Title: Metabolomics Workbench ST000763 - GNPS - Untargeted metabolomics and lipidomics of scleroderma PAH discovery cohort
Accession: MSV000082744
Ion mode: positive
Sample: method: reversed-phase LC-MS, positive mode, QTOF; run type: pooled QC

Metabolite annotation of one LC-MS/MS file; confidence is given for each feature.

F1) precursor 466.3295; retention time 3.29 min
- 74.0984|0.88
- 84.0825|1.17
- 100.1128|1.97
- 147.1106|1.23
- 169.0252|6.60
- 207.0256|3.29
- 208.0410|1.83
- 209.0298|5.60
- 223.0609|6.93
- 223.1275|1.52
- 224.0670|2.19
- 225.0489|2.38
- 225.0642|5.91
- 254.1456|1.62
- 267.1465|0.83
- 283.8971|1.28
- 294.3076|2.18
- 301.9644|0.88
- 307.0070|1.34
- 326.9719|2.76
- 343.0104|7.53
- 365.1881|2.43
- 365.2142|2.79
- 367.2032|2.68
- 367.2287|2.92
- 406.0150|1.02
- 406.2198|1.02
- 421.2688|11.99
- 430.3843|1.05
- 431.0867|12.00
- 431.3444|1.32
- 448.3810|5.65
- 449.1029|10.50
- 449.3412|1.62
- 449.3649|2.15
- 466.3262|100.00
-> Unassigned.

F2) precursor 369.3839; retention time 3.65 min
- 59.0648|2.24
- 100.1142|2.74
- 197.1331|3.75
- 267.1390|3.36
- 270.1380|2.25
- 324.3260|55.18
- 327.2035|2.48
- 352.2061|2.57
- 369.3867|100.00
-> No confident match or formula.

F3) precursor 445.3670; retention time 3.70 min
- 57.0759|3.85
- 59.0630|5.16
- 69.0721|3.79
- 71.0874|3.74
- 83.0850|4.90 (C6H11+)
- 97.0997|8.47
- 100.1120|4.43
- 111.1188|6.51
- 125.1319|3.00 (C9H17+)
- 139.1493|2.85
- 149.0630|7.54
- 159.1170|3.39 (C12H15+)
- 165.0920|7.59 (C10H13O2+)
- 167.0696|37.82 (C9H11O3+)
- 205.1190|5.77
- 219.1349|6.56
- 231.1406|12.85
- 280.9644|10.13
- 296.9863|6.02
- 324.9669|3.87
- 341.0222|5.95
- 344.1822|3.99
- 346.0059|3.00
- 346.0306|6.49
- 346.2346|3.50
- 362.2009|7.67
- 399.3569|3.22
- 400.2535|16.11
- 403.3690|4.31
- 409.3442|8.69
- 427.3593|65.48 (C29H47O2+ (loss of H2O))
- 428.2530|2.78
- 428.3069|8.33
- 428.3669|5.56
- 445.3677|100.00 (C29H49O3+ precursor)
-> Ion formula C29H49O3+; adduct and structure open. Confidence 0.93.
